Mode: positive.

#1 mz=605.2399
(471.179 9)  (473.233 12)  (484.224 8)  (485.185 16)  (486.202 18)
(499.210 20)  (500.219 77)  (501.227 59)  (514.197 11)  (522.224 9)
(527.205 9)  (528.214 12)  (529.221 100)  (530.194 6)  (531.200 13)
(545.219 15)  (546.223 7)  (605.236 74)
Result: Unassigned. It comes off at 656 s.

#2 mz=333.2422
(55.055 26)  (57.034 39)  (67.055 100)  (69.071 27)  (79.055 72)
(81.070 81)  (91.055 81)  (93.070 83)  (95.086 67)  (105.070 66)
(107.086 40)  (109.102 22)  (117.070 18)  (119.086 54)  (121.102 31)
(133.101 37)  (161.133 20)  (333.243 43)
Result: Ion formula C21H33O3+; adduct and structure open. May be an in-source fragment. It comes off at 673 s.
Peak assignments: 55.055 = C4H7+; 57.034 = C3H5O+; 67.055 = C5H7+; 69.071 = C5H9+; 79.055 = C6H7+; 81.070 = C6H9+; 91.055 = C7H7+; 93.070 = C7H9+; 95.086 = C7H11+; 105.070 = C8H9+; 107.086 = C8H11+; 109.102 = C8H13+; 117.070 = C9H9+; 119.086 = C9H11+; 121.102 = C9H13+; 133.101 = C10H13+; 161.133 = C12H17+; 333.243 = precursor

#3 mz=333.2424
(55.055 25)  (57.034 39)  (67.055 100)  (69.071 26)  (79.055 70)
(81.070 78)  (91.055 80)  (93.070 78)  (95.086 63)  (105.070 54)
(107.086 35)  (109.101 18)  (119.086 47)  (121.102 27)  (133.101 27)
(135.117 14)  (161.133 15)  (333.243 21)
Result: Ion formula C21H33O3+; adduct and structure open. It comes off at 662 s.
Peak assignments: 55.055 = C4H7+; 57.034 = C3H5O+; 67.055 = C5H7+; 69.071 = C5H9+; 79.055 = C6H7+; 81.070 = C6H9+; 91.055 = C7H7+; 93.070 = C7H9+; 95.086 = C7H11+; 105.070 = C8H9+; 107.086 = C8H11+; 109.101 = C8H13+; 119.086 = C9H11+; 121.102 = C9H13+; 133.101 = C10H13+; 135.117 = C10H15+; 161.133 = C12H17+; 333.243 = precursor

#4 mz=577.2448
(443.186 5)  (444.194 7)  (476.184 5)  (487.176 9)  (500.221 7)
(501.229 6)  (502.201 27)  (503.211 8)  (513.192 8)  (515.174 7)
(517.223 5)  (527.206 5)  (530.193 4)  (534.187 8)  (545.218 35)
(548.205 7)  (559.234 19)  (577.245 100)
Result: C27H30FN10O4+ fits the precursor and fragments; [M+H]+ of C27H29FN10O4. Structure not assigned. It comes off at 659 s.
Peak assignments: 487.176 = C23H20FN10O2+; 500.221 = C25H25FN10O+•; 501.229 = C25H26FN10O+; 502.201 = C26H25FN7O3+; 503.211 = C26H26FN7O3+•; 513.192 = C25H22FN10O2+; 515.174 = C26H22FN7O4+•; 517.223 = C25H26FN10O2+; 545.218 = C26H26FN10O3+; 548.205 = C25H25FN10O4+•; 559.234 = C27H28FN10O3+; 577.245 = precursor

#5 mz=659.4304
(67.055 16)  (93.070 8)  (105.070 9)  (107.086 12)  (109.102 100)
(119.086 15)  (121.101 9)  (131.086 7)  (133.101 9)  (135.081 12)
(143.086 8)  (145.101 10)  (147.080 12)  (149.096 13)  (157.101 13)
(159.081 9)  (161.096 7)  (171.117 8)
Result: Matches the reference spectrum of Fucoxanthin. Formula C42H58O6, ion [M+H]+, structure CC(=O)OC1CC(C)(C)C(=C=CC(C)=CC=CC(C)=CC=CC=C(C)C=CC=C(C)C(=O)CC23OC2(C)CC(O)CC3(C)C)C(C)(O)C1. Regioisomers cannot be ruled out by MS2. Belongs to Lipids and lipid-like molecules / Prenol lipids. It comes off at 658 s.
Peak assignments: 67.055 = C5H7+; 93.070 = C7H9+; 105.070 = C8H9+; 107.086 = C8H11+; 109.102 = C8H13+; 119.086 = C9H11+; 121.101 = C9H13+; 131.086 = C10H11+; 133.101 = C10H13+; 135.081 = C9H11O+; 143.086 = C11H11+; 145.101 = C11H13+; 147.080 = C10H11O+; 149.096 = C10H13O+; 157.101 = C12H13+; 159.081 = C11H11O+; 161.096 = C11H13O+; 171.117 = C13H15+

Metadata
Sample origin: Desmarestia viridis
MS platform: Q Exactive HF
Preparation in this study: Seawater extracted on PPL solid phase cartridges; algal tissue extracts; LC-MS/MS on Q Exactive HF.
Sample: setting: kelp forest site 2; material: algal tissue extract
Data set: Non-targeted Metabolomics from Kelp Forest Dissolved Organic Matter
